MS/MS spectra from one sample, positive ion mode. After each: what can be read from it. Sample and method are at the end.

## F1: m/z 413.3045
69.071 30 "C5H9+"; 77.928 29; 81.071 90 "C6H9+"; 91.965 35; 95.086 41 "C7H11+"; 97.065 33 "C6H9O+"; 109.101 40 "C8H13+"; 111.044 69 "C6H7O2+"; 119.086 42 "C9H11+"; 121.101 48 "C9H13+"; 125.096 38 "C8H13O+"; 131.086 50 "C10H11+"; 133.102 96 "C10H13+"; 139.112 45 "C9H15O+"; 145.101 59 "C11H13+"; 157.101 119 "C12H13+"; 163.111 70 "C11H15O+"; 167.107 51 "C10H15O2+"; 171.116 66 "C13H15+"; 181.122 37 "C11H17O2+"; 211.147 47; 213.163 333 "C16H21+"; 229.158 54 "C16H21O+"; 231.174 57 "C16H23O+"; 248.949 33; 269.191 58 "C19H25O+"; 315.235 36; 395.295 91 "C27H39O2+ (H2O lost)"; 413.305 999 "C27H41O3+ precursor"
What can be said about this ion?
Composition C27H41O3+; not identified further. It comes off at 2.4 min.

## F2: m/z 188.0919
55.958 29; 61.029 72 "C2H5O2+"; 84.045 999 "C4H6NO+"; 85.029 172 "C4H5O2+"; 86.097 62 "C5H12N+"; 87.045 95 "C4H7O2+"; 91.968 47; 126.055 71 "C6H8NO2+ (C2H6O2 lost)"; 128.071 83 "C6H10NO2+ (C2H4O2 lost)"; 188.091 224 "C8H14NO4+ precursor"
Best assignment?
Composition C8H14NO4+; not identified further. It comes off at 2.4 min.
Structure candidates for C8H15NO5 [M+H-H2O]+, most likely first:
44% 2-(Acetylamino)-2,6-Dideoxy-Alpha-Galactopyranose, CC(=O)NC1C(O)OC(C)C(O)C1O
5% N-(3,4,5-trihydroxy-6-methyloxan-2-yl)acetamide, CC(=O)NC1OC(C)C(O)C(O)C1O
51% not listed

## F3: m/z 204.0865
60.045 999 "C2H6NO+"; 84.045 51 "C4H6NO+"; 90.934 58; 91.964 279; 96.045 86 "C5H6NO+"; 97.029 166 "C5H5O2+"; 114.055 126 "C5H8NO2+ (C3H6O3 lost)"; 126.055 122 "C6H8NO2+ (C2H6O3 lost)"; 145.048 64; 204.087 203 "C8H14NO5+ precursor"
What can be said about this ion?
Composition C8H14NO5+; not identified further. It comes off at 2.5 min.
Structure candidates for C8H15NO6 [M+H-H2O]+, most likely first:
13% N-Acetyl-glucopyranosylamine, CC(=O)NC1OC(CO)C(O)C(O)C1O
87% not listed

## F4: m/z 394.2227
84.081 21; 98.097 44; 107.049 43 "C7H7O+"; 135.080 712 "C9H11O+"; 209.117 999 "C12H17O3+ (piece *C(C)(C)c1ccc(OCC(O)CO)cc1)"; 377.194 43
What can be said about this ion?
Best structure, with high confidence: Bisphenol A bis(2,3-dihydroxypropyl) ether, CC(C)(c1ccc(OCC(O)CO)cc1)c1ccc(OCC(O)CO)cc1 (C21H28O6, [M+NH4]+). It comes off at 2.6 min.
Structure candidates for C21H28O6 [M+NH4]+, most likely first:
93% Bisphenol A bis(2,3-dihydroxypropyl) ether, CC(C)(c1ccc(OCC(O)CO)cc1)c1ccc(OCC(O)CO)cc1
7% not listed

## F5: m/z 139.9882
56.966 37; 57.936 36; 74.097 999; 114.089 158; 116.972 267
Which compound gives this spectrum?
Unknown. It comes off at 2.7 min.

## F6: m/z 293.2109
55.055 341 "C4H7+"; 57.034 205 "C3H5O+"; 67.055 278 "C5H7+"; 69.071 117 "C5H9+"; 71.050 313 "C4H7O+"; 79.055 341 "C6H7+"; 81.070 271 "C6H9+"; 83.050 223 "C5H7O+"; 83.086 388 "C6H11+"; 85.029 854 "C4H5O2+"; 91.055 222 "C7H7+"; 93.070 257 "C7H9+"; 95.086 205 "C7H11+"; 97.102 999 "C7H13+"; 105.070 290 "C8H9+"; 107.086 544 "C8H11+"; 109.101 157 "C8H13+"; 111.044 184 "C6H7O2+"; 117.070 115 "C9H9+"; 119.086 159 "C9H11+"; 121.101 179 "C9H13+"; 125.096 844 "C8H13O+"; 129.055 324 "C6H9O3+"; 131.086 231 "C10H11+"; 133.101 199 "C10H13+"; 145.102 112 "C11H13+"; 147.117 119 "C11H15+"; 149.096 112 "C10H13O+"; 151.112 132 "C10H15O+"; 153.054 206 "C8H9O3+"; 171.066 111; 189.112 600; 229.074 144; 247.086 118; 275.201 523 "C18H27O2+ (H2O lost)"; 293.210 641 "C18H29O3+ precursor"
Which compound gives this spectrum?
Composition C18H29O3+; not identified further. It comes off at 2.7 min.

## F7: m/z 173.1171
55.055 88 "C4H7+"; 55.935 38; 57.034 28; 59.050 77 "C3H7O+"; 67.055 978 "C5H7+"; 71.050 41 "C4H7O+"; 73.087 24; 81.070 86 "C6H9+ (C3H8O3 lost)"; 83.086 86 "C6H11+ (C3H6O3 lost)"; 85.065 49 "C5H9O+ (C4H8O2 lost)"; 89.940 27; 91.055 58 "C7H7+ (C2H10O3 lost)"; 93.070 28; 95.086 43 "C7H11+ (C2H6O3 lost)"; 98.984 69; 99.004 70; 109.101 999 "C8H13+ (CH2O2 + H2O lost)"; 119.086 48 "C9H11+ (3 H2O lost)"; 122.019 261; 146.961 42; 148.977 51; 149.962 35; 149.980 61; 150.014 460; 173.117 129 "C9H17O3+ precursor"
What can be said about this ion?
Likely formula C9H16O3 ([M+H]+, ion C9H17O3+). It comes off at 2.7 min.
Structure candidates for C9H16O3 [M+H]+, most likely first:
11% FA 9:1+1O, O=CCCCCCCCC(=O)O
89% not listed

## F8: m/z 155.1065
55.055 134 "C4H7+"; 57.034 32; 59.050 48 "C3H7O+ (C6H8O lost)"; 67.055 999 "C5H7+ (C4H8O2 lost)"; 71.050 27; 72.938 295; 81.071 125 "C6H9+ (C3H6O2 lost)"; 83.086 90 "C6H11+ (C3H4O2 lost)"; 85.065 36; 90.948 72; 91.055 30; 91.963 37; 91.969 37; 95.086 40; 103.956 22; 107.086 29; 108.958 22; 109.102 294 "C8H13+ (CH2O2 lost)"; 111.081 32; 113.964 239; 131.974 294
What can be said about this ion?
Likely formula C9H14O2 ([M+H]+, ion C9H15O2+). It comes off at 2.7 min.

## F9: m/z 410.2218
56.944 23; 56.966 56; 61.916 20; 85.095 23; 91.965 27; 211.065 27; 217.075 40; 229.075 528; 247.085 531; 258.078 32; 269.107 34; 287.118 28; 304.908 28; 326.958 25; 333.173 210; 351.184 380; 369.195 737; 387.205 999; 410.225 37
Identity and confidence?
No confident match or formula. It comes off at 2.7 min.

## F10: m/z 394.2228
91.964 26; 107.050 75 "C7H7O+"; 135.081 977 "C9H11O+"; 161.097 37; 209.118 999 "C12H17O3+ (piece *C(C)(C)c1ccc(OCC(O)CO)cc1)"; 377.194 35
Annotation?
Best structure, with high confidence: Bisphenol A bis(2,3-dihydroxypropyl) ether, CC(C)(c1ccc(OCC(O)CO)cc1)c1ccc(OCC(O)CO)cc1 (C21H28O6, [M+NH4]+). It comes off at 2.8 min.
Structure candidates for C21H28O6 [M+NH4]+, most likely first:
93% Bisphenol A bis(2,3-dihydroxypropyl) ether, CC(C)(c1ccc(OCC(O)CO)cc1)c1ccc(OCC(O)CO)cc1
7% not listed

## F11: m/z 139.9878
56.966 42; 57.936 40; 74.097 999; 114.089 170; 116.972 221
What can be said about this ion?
Unassigned. It comes off at 2.8 min.

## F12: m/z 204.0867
60.045 999 "C2H6NO+"; 68.050 60 "C4H6N+"; 83.013 35; 84.045 80 "C4H6NO+"; 84.960 49; 85.029 67 "C4H5O2+"; 96.045 177 "C5H6NO+"; 97.029 89 "C5H5O2+"; 99.044 47 "C5H7O2+"; 100.113 50; 110.060 54 "C6H8NO+ (C2H6O4 lost)"; 114.055 245 "C5H8NO2+ (C3H6O3 lost)"; 126.055 104 "C6H8NO2+ (C2H6O3 lost)"; 144.066 44 "C6H10NO3+ (C2H4O2 lost)"; 145.049 58 "C6H9O4+ (C2H5NO lost)"; 164.903 31; 168.065 44 "C8H10NO3+ (2 H2O lost)"; 185.031 28; 186.076 50 "C8H12NO4+ (H2O lost)"; 187.017 30; 204.086 273 "C8H14NO5+ precursor"
Annotation?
Composition C8H14NO5+; not identified further. It comes off at 2.9 min.

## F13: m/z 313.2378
55.019 125 "C3H3O+"; 55.055 268 "C4H7+"; 57.034 119; 67.055 920 "C5H7+"; 69.071 477 "C5H9+"; 79.055 264 "C6H7+"; 81.071 507 "C6H9+"; 83.086 253 "C6H11+"; 84.960 137; 91.055 119 "C7H7+"; 93.071 384 "C7H9+"; 95.050 105 "C6H7O+"; 95.086 367 "C7H11+"; 97.065 130 "C6H9O+"; 97.102 374 "C7H13+"; 105.071 108 "C8H9+"; 107.086 301 "C8H11+"; 109.102 999 "C8H13+"; 119.086 182 "C9H11+"; 121.101 167 "C9H13+"; 123.081 106 "C8H11O+"; 125.097 251 "C8H13O+"; 133.101 139 "C10H13+"; 135.117 163 "C10H15+"; 137.096 199 "C9H13O+"; 139.112 347 "C9H15O+"; 147.117 140 "C11H15+"; 155.107 116 "C9H15O2+"; 173.118 864; 189.112 124 "C9H17O4+"; 192.911 143; 210.922 203; 248.901 135; 266.912 278; 277.217 626 "C18H29O2+ (2 H2O lost)"; 295.227 739 "C18H31O3+ (H2O lost)"
What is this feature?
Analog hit: FA 18:2;O | [M+H]+ | delta +15.9949 | +O. So [M+H]+ of C18H32O4. The link is tentative. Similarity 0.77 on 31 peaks. It comes off at 3.0 min.

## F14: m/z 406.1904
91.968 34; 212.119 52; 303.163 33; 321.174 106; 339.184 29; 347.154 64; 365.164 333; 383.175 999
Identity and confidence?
Unassigned. It comes off at 3.3 min.

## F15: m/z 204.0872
60.045 999 "C2H6NO+"; 68.050 74 "C4H6N+"; 84.045 68 "C4H6NO+"; 84.960 36; 85.029 85 "C4H5O2+"; 91.968 33; 96.045 266 "C5H6NO+"; 97.029 181 "C5H5O2+"; 99.045 35; 114.055 309 "C5H8NO2+ (C3H6O3 lost)"; 126.055 121 "C6H8NO2+ (C2H6O3 lost)"; 138.055 59 "C7H8NO2+ (CH6O3 lost)"; 144.065 42 "C6H10NO3+ (C2H4O2 lost)"; 168.066 63 "C8H10NO3+ (2 H2O lost)"; 204.087 346 "C8H14NO5+ precursor"
Identity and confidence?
Composition C8H14NO5+; not identified further. Class: Organooxygen compounds. It comes off at 3.4 min.

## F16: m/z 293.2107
55.055 405 "C4H7+"; 67.055 440 "C5H7+"; 69.070 235 "C5H9+"; 71.086 225 "C5H11+"; 79.055 418 "C6H7+"; 81.034 132 "C5H5O+"; 81.070 454 "C6H9+"; 83.049 168 "C5H7O+"; 83.086 281 "C6H11+"; 85.065 121 "C5H9O+"; 91.054 322 "C7H7+"; 93.070 641 "C7H9+"; 95.049 419 "C6H7O+"; 95.086 387 "C7H11+"; 97.101 164 "C7H13+"; 99.081 131 "C6H11O+"; 105.070 355 "C8H9+"; 107.049 145 "C7H7O+"; 107.085 580 "C8H11+"; 109.065 137 "C7H9O+"; 109.101 338 "C8H13+"; 119.086 329 "C9H11+"; 121.101 387 "C9H13+"; 125.096 155 "C8H13O+"; 131.086 130 "C10H11+"; 133.101 193 "C10H13+"; 135.117 158 "C10H15+"; 137.096 254 "C9H13O+"; 145.101 123 "C11H13+"; 151.111 610 "C10H15O+"; 161.095 146; 163.112 218 "C11H15O+"; 177.127 146 "C12H17O+"; 189.111 188; 275.201 999 "C18H27O2+ (H2O lost)"; 293.209 855 "C18H29O3+ precursor"
Annotation?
Composition C18H29O3+; not identified further. It comes off at 3.6 min.

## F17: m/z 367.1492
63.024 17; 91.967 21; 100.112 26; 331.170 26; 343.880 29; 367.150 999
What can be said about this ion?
Not annotated. It comes off at 3.7 min.

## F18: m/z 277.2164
55.019 89 "C3H3O+"; 55.055 96 "C4H7+"; 67.055 216 "C5H7+"; 69.071 131 "C5H9+"; 79.055 276 "C6H7+"; 81.071 204 "C6H9+"; 93.071 405 "C7H9+"; 95.086 165 "C7H11+"; 97.928 66; 105.070 125 "C8H9+"; 107.086 221 "C8H11+"; 109.102 80 "C8H13+"; 119.086 114 "C9H11+"; 121.101 151 "C9H13+"; 135.117 183 "C10H15+"; 147.116 88; 149.133 96 "C11H17+"; 241.197 65 "C18H25+ (2 H2O lost)"; 277.216 999 "C18H29O2+ precursor"
Identity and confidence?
Composition C18H29O2+; not identified further. It comes off at 3.8 min.

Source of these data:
Organism or sample type: Solanum tuberosum
Mass spectrometer: Orbitrap
Extract: methanol with 1% acetic acid
Material: tuber skin (periderm)
